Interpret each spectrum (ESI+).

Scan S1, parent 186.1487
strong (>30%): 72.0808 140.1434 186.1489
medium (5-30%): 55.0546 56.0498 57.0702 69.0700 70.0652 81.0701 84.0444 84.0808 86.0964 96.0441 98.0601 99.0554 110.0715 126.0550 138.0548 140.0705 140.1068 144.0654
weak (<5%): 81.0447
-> C10H20NO2+; most likely C10H19NO2 as [M+H]+. No structure assigned. Confidence 0.82. RT = 4.4 min.
Possible structures for C10H19NO2 [M+H]+ (probability): 3-methyl-2-(pent-4-enylamino)butanoic acid, C=CCCCNC(C(=O)O)C(C)C (6%) | 2-(cyclopentylamino)-3-methylbutanoic acid, CC(C)C(NC1CCCC1)C(=O)O (5%) | 3-methyl-2-(3-methylbut-2-enylamino)butanoic acid, CC(C)=CCNC(C(=O)O)C(C)C (4%) | none of these (85%)

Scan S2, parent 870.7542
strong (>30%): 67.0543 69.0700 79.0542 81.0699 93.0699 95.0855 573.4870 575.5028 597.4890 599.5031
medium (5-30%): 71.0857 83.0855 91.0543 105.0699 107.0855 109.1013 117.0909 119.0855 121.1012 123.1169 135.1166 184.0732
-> Lipid: TG 52:5 (C55H96O6, [M+NH4]+). Only the total of carbons and double bonds is known. RT = 4.6 min

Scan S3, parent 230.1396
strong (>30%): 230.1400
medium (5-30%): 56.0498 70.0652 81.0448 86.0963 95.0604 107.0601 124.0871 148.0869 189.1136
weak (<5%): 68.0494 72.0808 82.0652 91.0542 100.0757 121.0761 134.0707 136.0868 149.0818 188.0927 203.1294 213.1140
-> Fragments: 148.0869 C8H10N3+, 124.0871 C6H10N3+. Ion formula C12H16N5+; adduct and structure open. Confidence 0.96. RT = 4.7 min

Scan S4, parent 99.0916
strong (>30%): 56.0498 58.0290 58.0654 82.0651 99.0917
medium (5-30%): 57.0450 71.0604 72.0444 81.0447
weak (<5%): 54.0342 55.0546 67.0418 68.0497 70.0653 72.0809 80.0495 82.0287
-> Main product ions: 82.0651 C5H8N+, 71.0604 C3H7N2+, 58.0654 C3H8N+, 57.0450 C2H5N2+, 56.0498 C3H6N+, 55.0546 C4H7+. Ion formula C5H11N2+; adduct and structure open. Confidence 0.99. RT = 4.7 min

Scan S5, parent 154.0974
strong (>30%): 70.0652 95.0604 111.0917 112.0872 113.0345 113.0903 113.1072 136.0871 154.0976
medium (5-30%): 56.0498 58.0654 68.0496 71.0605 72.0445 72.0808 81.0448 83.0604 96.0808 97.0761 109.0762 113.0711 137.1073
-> Ion formula C7H12N3O+; adduct and structure open. Confidence 1.00. RT = 4.8 min

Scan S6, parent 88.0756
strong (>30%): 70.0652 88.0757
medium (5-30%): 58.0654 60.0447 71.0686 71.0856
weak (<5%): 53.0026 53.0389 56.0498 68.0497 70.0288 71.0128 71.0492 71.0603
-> C4H10NO+; most likely C4H9NO as [M+H]+. No structure assigned. Confidence 0.98. RT = 4.8 min.
Possible structures for C4H9NO [M+H]+ (probability): 2-(1-Aziridinyl)ethanol, OCCN1CC1 (9%) | pyrrolidin-3-ol, OC1CCNC1 (4%) | none of these (87%)

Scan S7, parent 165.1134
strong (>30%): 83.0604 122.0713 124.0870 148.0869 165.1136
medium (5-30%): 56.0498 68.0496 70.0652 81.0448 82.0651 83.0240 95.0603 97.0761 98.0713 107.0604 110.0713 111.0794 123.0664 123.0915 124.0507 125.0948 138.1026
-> Fragment formulas: 124.0870 C6H10N3+, 122.0713 C6H8N3+, 83.0604 C4H7N2+. Ion formula C8H13N4+; adduct and structure open. Confidence 1.00. RT = 4.9 min

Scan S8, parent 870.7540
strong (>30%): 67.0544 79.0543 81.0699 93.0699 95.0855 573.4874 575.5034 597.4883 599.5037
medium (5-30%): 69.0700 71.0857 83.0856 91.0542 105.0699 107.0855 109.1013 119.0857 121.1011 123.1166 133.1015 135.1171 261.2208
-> Lipid: TG 52:5 (C55H96O6, [M+NH4]+). Sum composition; the individual chains are not resolved. RT = 4.9 min

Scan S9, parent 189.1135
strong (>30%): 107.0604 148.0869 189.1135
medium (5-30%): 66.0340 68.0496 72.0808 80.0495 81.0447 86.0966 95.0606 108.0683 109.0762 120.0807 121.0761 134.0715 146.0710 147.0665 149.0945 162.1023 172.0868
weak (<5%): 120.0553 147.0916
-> Ion formula C10H13N4+; adduct and structure open. Confidence 0.99. RT = 5.0 min

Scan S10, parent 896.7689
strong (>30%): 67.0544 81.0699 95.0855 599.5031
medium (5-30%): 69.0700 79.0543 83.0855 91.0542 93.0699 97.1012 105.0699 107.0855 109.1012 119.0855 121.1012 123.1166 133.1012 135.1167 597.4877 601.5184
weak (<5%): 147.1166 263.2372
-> Fragment formulas: 599.5031 C39H67O4+, 95.0855 C7H11+, 81.0699 C6H9+, 67.0544 C5H7+. Level 3: TG 54:6 | C57H98O6 | [M+NH4]+. Only the total of carbons and double bonds is known. RT = 5.2 min

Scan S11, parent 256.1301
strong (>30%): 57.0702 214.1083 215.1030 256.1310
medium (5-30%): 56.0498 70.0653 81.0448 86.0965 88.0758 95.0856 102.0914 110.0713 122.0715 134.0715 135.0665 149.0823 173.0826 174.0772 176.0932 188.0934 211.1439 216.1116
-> Ion formula C12H14N7+; adduct and structure open. Another ion of the same compound would help confirm this. Confidence 0.92. RT = 5.2 min

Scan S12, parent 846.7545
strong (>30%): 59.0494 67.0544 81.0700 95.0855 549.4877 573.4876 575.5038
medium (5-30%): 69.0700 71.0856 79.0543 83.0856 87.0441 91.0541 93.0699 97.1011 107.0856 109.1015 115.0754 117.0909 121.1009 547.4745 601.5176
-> Fragments: 81.0700 C6H9+, 59.0494 C3H7O+. Level 3: TG 50:3 | C53H96O6 | [M+NH4]+. RT = 5.2 min

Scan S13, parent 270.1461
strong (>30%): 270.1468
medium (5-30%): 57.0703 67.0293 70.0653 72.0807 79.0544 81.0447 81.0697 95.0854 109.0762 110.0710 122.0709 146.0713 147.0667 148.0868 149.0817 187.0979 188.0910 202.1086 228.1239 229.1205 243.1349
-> Ion formula C13H16N7+; adduct and structure open. Another ion of the same compound would help confirm this. Confidence 0.91. RT = 5.3 min

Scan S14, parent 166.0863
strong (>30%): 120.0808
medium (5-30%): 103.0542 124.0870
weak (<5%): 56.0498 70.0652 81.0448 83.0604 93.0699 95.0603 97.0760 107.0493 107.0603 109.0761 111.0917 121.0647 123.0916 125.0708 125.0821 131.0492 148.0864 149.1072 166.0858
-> [M+H]+ of C9H11NO2: Phenylalanine, NC(Cc1ccccc1)C(=O)O. Confidence 0.90. RT = 5.3 min.
Possible structures for C9H11NO2 [M+H]+ (probability): Phenylalanine, NC(Cc1ccccc1)C(=O)O (90%) | none of these (10%)

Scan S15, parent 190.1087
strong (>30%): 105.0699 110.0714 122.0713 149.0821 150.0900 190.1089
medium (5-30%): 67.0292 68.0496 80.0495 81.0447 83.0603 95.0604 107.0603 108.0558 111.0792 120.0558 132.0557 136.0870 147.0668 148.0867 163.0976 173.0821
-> Ion formula C9H12N5+; adduct and structure open. Confidence 0.91. RT = 5.4 min

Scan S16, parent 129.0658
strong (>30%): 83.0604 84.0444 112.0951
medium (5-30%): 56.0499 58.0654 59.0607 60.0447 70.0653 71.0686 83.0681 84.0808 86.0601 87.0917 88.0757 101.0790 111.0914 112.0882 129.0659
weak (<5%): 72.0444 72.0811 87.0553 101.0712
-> Ion formula C5H9N2O2+; adduct and structure open. Confidence 1.00. RT = 5.4 min.
Possible structures for C5H10N2O3 [M+H-H2O]+ (probability): Glutamine, NC(=O)CCC(N)C(=O)O (31%) | 2-acetamido-3-aminopropanoic acid, CC(=O)NC(CN)C(=O)O (14%) | CC(=O)NCC(N)C(=O)O (6%) | none of these (49%)

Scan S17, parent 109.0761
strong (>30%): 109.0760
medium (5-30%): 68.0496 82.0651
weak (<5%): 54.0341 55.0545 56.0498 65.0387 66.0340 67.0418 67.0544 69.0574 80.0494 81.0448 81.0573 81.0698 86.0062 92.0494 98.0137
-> Ion formula C6H9N2+; adduct and structure open. Confidence 1.00. RT = 5.4 min

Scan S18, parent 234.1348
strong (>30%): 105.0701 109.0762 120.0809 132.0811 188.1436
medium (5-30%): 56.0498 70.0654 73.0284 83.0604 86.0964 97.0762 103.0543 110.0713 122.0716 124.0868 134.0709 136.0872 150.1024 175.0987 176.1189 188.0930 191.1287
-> Ion formula C11H16N5O+; adduct and structure open. Another ion of the same compound would help confirm this. Confidence 0.96. RT = 5.5 min

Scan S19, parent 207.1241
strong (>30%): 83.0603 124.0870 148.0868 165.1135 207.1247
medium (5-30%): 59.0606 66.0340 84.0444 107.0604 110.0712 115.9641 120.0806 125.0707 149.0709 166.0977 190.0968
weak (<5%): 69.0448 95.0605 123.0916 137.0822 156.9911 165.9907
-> Fragments: 190.0968 C10H12N3O+, 166.0977 C8H12N3O+, 165.1135 C8H13N4+, 148.0868 C8H10N3+, 124.0870 C6H10N3+, 83.0603 C4H7N2+. C10H15N4O+; most likely C10H14N4O as [M+H]+. No structure assigned. Confidence 0.93. RT = 5.6 min

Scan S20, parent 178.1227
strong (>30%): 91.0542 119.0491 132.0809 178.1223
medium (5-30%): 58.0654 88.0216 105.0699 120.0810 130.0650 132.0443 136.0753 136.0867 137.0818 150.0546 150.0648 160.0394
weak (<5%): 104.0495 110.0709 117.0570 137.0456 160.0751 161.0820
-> Fragment formulas: 132.0809 C9H10N+, 119.0491 C8H7O+. Ion formula C11H16NO+; adduct and structure open. Confidence 0.96. RT = 5.6 min

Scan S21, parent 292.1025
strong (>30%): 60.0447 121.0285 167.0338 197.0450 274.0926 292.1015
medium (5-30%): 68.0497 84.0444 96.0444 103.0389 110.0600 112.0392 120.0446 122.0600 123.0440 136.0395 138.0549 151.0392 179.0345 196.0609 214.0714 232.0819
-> Assigned ions: 274.0926 C11H16NO7+, 232.0819 C9H14NO6+, 197.0450 C9H9O5+, 167.0338 C8H7O4+, 121.0285 C7H5O2+, 60.0447 C2H6NO+. Ion formula C11H18NO8+; adduct and structure open. Confidence 1.00. RT = 5.6 min

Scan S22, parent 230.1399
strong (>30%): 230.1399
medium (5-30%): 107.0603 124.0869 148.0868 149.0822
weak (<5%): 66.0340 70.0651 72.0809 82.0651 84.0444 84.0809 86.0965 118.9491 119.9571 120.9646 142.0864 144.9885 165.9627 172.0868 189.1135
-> Ion formula C12H16N5+; adduct and structure open. Confidence 1.00. RT = 5.7 min

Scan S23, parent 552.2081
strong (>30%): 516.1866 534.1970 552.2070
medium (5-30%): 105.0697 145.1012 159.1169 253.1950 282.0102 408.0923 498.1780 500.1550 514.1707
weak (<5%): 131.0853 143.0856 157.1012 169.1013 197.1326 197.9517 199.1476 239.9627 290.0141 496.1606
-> Formula only (level 4): ion C26H34NO12+; adduct uncertain. RT = 5.9 min

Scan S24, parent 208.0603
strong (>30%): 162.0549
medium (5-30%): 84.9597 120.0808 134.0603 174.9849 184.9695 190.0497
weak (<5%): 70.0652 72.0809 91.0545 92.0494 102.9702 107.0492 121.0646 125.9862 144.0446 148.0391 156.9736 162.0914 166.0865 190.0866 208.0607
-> C10H10NO4+; most likely C10H9NO4 as [M+H]+. No structure assigned. Confidence 0.97. RT = 6.6 min.
Possible structures for C10H9NO4 [M+H]+ (probability): 2-(6-hydroxy-2-oxo-1,3-dihydroindol-3-yl)acetic acid, O=C(O)CC1C(=O)Nc2cc(O)ccc21 (15%) | 2-(5-hydroxy-2-oxo-1,3-dihydroindol-3-yl)acetic acid, O=C(O)CC1C(=O)Nc2ccc(O)cc21 (in silico) (7%) | 2-(7-hydroxy-2-oxo-1,3-dihydroindol-3-yl)acetic acid, O=C(O)CC1C(=O)Nc2c(O)cccc21 (4%) | none of these (74%)

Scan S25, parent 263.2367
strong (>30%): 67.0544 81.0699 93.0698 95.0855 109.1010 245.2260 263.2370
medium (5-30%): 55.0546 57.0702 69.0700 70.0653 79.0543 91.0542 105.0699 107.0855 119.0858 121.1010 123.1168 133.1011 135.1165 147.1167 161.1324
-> C18H30O, seen as [M+H]+. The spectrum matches 2,4,6-Tri-tert-butylphenol, C(C)(C)(C)c1cc(C(C)(C)C)cc(C(C)(C)C)c1O (MSI level 2). RT = 6.8 min

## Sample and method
Sample origin: Mus musculus
Mass spectrometer: Q Exactive
Run details: treatment: Trypanosoma cruzi infection; time: 89 days post infection; method: C8 reverse phase, positive mode, Q Exactive ddMS2; material: small intestine contents
Project: Mice GIMap Small-Intestine Positive
Repository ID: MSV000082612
